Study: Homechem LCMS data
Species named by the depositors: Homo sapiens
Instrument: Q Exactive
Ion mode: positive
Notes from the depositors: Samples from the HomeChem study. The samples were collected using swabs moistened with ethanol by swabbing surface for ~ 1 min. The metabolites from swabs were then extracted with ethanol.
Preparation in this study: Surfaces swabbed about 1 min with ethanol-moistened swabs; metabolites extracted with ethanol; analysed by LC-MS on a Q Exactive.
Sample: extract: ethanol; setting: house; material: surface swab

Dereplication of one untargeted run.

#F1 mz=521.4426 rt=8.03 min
	81.0701; 2%
	83.0857; 15% C6H11+
	85.0650; 2%
	85.1014; 100% C6H13+
	87.0442; 9% C4H7O2+
	87.0806; 20% C5H11O+
	89.0599; 40%
	97.1013; 25% C7H13+
	99.1169; 9% C7H15+
	101.0599; 2%
	103.0755; 23% C5H11O2+
	111.1170; 15% C8H15+
	113.1326; 6% C8H17+
	117.0911; 13% C6H13O2+
	125.1325; 4% C9H17+
	127.1481; 4%
	133.0860; 6%
	163.1118; 3%
	169.1951; 3%
	175.1335; 4%
	197.2265; 3%
	213.2216; 4% C14H29O+
	227.1279; 3%
	241.2526; 3%
	271.2635; 11% C17H35O2+
	329.3057; 6% C20H41O3+
	447.3474; 4%
Assignment: Ion C29H61O7+, likely [M+H]+ of C29H60O7; structure open.
Ranked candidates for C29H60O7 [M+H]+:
  CCCCCCCCCCCCCCOCC(C)OCC(C)OCC(C)OCCOCCOCCO, p=0.16
  something else, p=0.84

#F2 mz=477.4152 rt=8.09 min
	83.0858; 6% C6H11+
	85.1014; 31% C6H13+
	87.0443; 12% C4H7O2+
	87.0806; 3%
	89.0599; 100%
	97.1014; 7% C7H13+
	107.0703; 2%
	111.1170; 3%
	129.0911; 2%
	131.1069; 13% C7H15O2+
	147.1018; 3%
	285.2791; 5% C18H37O2+
	343.3209; 4% C21H43O3+
Assignment: Ion C27H57O6+, likely [M+H]+ of C27H56O6; structure open.
Ranked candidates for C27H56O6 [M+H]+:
  CCCCCCCCCCCCCCOCC(C)OCC(C)OCC(C)OCCOCCO, p=0.16
  CCCCCCCCCCCCOCC(C)OCC(C)OCC(C)OCC(C)OCC(C)O (in silico), p=0.09
  CCCCCCCCCCCCOC(C)COC(C)COC(C)COC(C)COC(C)CO, p=0.07
  something else, p=0.68

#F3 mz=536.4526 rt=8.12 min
	81.0702; 2%
	83.0858; 15% C6H11+
	85.0648; 2%
	85.1014; 100% C6H13+
	87.0442; 5% C4H7O2+
	87.0806; 33% C5H11O+
	89.0599; 28%
	97.0649; 12% C6H9O+
	97.1014; 24% C7H13+
	99.1171; 12% C7H15+
	101.0599; 4%
	103.0755; 36% C5H11O2+
	111.1170; 18% C8H15+
	113.1325; 6% C8H17+
	115.0755; 37% C6H11O2+
	117.0912; 7% C6H13O2+
	125.1326; 4% C9H17+
	127.1481; 2%
	133.0863; 4%
	141.1640; 3%
	169.1953; 7% C12H25+
	175.1325; 3%
	197.2261; 3%
	213.2216; 7% C14H29O+
	241.2529; 5% C16H33O+
	271.2634; 47% C17H35O2+
	271.2919; 3%
	285.2795; 3%
	329.3055; 24% C20H41O3+
	387.3478; 3%
	447.3478; 3%
	536.4574; 16% C29H62NO7+ precursor
Assignment: Ion C29H62NO7+, likely [M+NH4]+ of C29H58O7; structure open.

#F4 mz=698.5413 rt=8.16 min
	83.0858; 14% C6H11+
	85.0650; 3%
	85.1014; 51% C6H13+
	87.0443; 43% C4H7O2+
	89.0599; 100% C4H9O2+
	91.0755; 2%
	97.1013; 15% C7H13+
	99.1169; 4%
	111.1172; 6% C8H15+
	113.1328; 3%
	117.0912; 15% C6H13O2+
	125.1329; 3%
	131.0706; 2%
	131.1069; 5% C7H15O2+
	133.0862; 15% C6H13O3+
	161.1173; 3%
	177.1124; 11% C8H17O4+
	241.2537; 2%
	285.2794; 12% C18H37O2+
	329.3058; 4% C20H41O3+
	698.5450; 21% C36H76NO11+ precursor
Assignment: Ion C36H76NO11+, likely [M+NH4]+ of C36H72O11; structure open.
Ranked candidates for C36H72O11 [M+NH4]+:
  C=C(C)COCCOCCOCCOCCOCCOCCOCCOCCOCCOCCOCCCCCCCCCCCC (in silico), p=0.11
  C=CCOCCOCCOCCOCCOCCOCCOC(C)COCCOCCOCCOCCCCCCCCCCCC (in silico), p=0.03
  something else, p=0.86

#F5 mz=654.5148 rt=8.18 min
	83.0858; 10% C6H11+
	85.0650; 2%
	85.1015; 100% C6H13+
	87.0443; 54% C4H7O2+
	87.0806; 7% C5H11O+
	89.0599; 83%
	97.1014; 20% C7H13+
	99.1170; 12% C7H15+
	111.1171; 14% C8H15+
	113.1327; 8% C8H17+
	117.0912; 16% C6H13O2+
	125.1324; 3%
	127.1484; 3%
	129.0911; 3%
	131.0703; 4%
	131.1066; 3%
	133.0861; 14%
	135.1017; 3%
	169.1953; 7% C12H25+
	175.1335; 7% C9H19O3+
	191.1281; 3%
	213.2215; 10% C14H29O+
	257.2481; 8% C16H33O2+
	301.2743; 22% C18H37O3+
	359.3122; 2%
	447.3426; 2%
	654.5179; 16% C34H72NO10+ precursor
Assignment: Ion C34H72NO10+, likely [M+NH4]+ of C34H68O10; structure open.

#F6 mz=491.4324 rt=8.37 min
	83.0858; 21% C6H11+
	85.1014; 100% C6H13+
	87.0807; 35% C5H11O+
	89.0598; 4%
	95.0855; 3%
	97.1013; 28% C7H13+
	99.1170; 8% C7H15+
	101.0599; 4%
	103.0755; 36% C5H11O2+
	111.1170; 17% C8H15+
	113.1325; 5% C8H17+
	117.0911; 6% C6H13O2+
	125.1327; 5% C9H17+
	127.1486; 3%
	141.1634; 3%
	197.2260; 5% C14H29+
	235.1308; 18%
	241.2531; 4% C16H33O+
	292.1176; 2%
	299.2948; 18% C19H39O2+
	348.1799; 4%
	357.3365; 2%
	447.3478; 5%
Assignment: Ion C28H59O6+, likely [M+H]+ of C28H58O6; structure open.

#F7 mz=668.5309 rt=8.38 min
	83.0857; 5% C6H11+
	85.1014; 31% C6H13+
	87.0442; 28% C4H7O2+
	87.0806; 2%
	89.0598; 100%
	97.1013; 8% C7H13+
	99.1169; 3%
	107.0705; 2%
	111.1170; 4%
	117.0911; 4%
	129.0911; 2%
	131.1068; 12% C7H15O2+
	133.0859; 3%
	147.1019; 3%
	177.1125; 7%
	257.2481; 9% C16H33O2+
	285.2792; 10% C18H37O2+
	311.2953; 3%
	315.2898; 6% C19H39O3+
	668.5334; 10% C35H74NO10+ precursor
Assignment: Ion C35H74NO10+, likely [M+NH4]+ of C35H70O10; structure open.
Ranked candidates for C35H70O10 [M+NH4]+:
  C=CCOCCOCCOCCOCCOCCOCCOCCOCCOCCOCCCCCCCCCCCCCC (in silico), p=0.16
  something else, p=0.84

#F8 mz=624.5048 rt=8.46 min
	81.0704; 3%
	83.0858; 20% C6H11+
	85.0651; 5% C5H9O+
	85.1014; 100% C6H13+
	87.0443; 59% C4H7O2+
	87.0806; 19% C5H11O+
	89.0599; 55%
	91.9071; 3%
	97.1013; 28% C7H13+
	99.1169; 9% C7H15+
	103.0755; 16% C5H11O2+
	111.1170; 15% C8H15+
	113.1326; 7% C8H17+
	117.0911; 11% C6H13O2+
	125.1327; 8% C9H17+
	133.0863; 11%
	151.1131; 2%
	169.1949; 3%
	175.1331; 5% C9H19O3+
	197.2269; 4%
	213.2220; 3%
	218.2747; 2%
	241.2533; 7% C16H33O+
	271.2639; 16% C17H35O2+
	285.2788; 6% C18H37O2+
	329.3059; 21% C20H41O3+
	387.3481; 3%
	624.5057; 15% C33H70NO9+ precursor
Assignment: Ion C33H70NO9+, likely [M+NH4]+ of C33H66O9; structure open.

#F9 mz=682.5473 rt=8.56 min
	81.0701; 4% C6H9+
	83.0858; 25% C6H11+
	85.0649; 5% C5H9O+
	85.1014; 100% C6H13+
	87.0442; 69% C4H7O2+
	87.0806; 8% C5H11O+
	89.0599; 72%
	91.9010; 3%
	97.0649; 3%
	97.1013; 30% C7H13+
	99.1168; 12% C7H15+
	109.0639; 3%
	111.1169; 17% C8H15+
	113.1324; 8% C8H17+
	115.0756; 3%
	117.0908; 17% C6H13O2+
	125.1325; 10% C9H17+
	127.1480; 4% C9H19+
	131.0711; 5% C6H11O3+
	131.1069; 4%
	133.0858; 8%
	135.1011; 3%
	141.1639; 5% C10H21+
	146.9510; 3%
	155.1807; 3%
	175.1332; 8% C9H19O3+
	191.1276; 5% C9H19O4+
	197.2269; 5% C14H29+
	241.2532; 11% C16H33O+
	329.3057; 31% C20H41O3+
	387.3466; 4% C23H47O4+
	682.5463; 13% C36H76NO10+ precursor
Assignment: Ion formula C36H76NO10+; adduct and structure open. Another ion of the same compound would help confirm this.

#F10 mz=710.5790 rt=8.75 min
	78.0845; 3%
	79.0591; 3%
	82.0079; 3%
	83.0858; 5% C6H11+
	85.1014; 41% C6H13+
	87.0442; 12% C4H7O2+
	89.0599; 100%
	97.1013; 10% C7H13+
	99.0807; 14% C6H11O+
	99.1168; 4% C7H15+
	111.1167; 7% C8H15+
	113.1325; 4% C8H17+
	117.0913; 7% C6H13O2+
	131.1070; 8% C7H15O2+
	133.0862; 10%
	157.1224; 78% C9H17O2+
	171.1387; 8% C10H19O2+
	177.1124; 11%
	210.7831; 4%
	257.2473; 18% C16H33O2+
	710.5768; 13% C38H80NO10+ precursor
Assignment: Ion C38H80NO10+, likely [M+NH4]+ of C38H76O10; structure open.
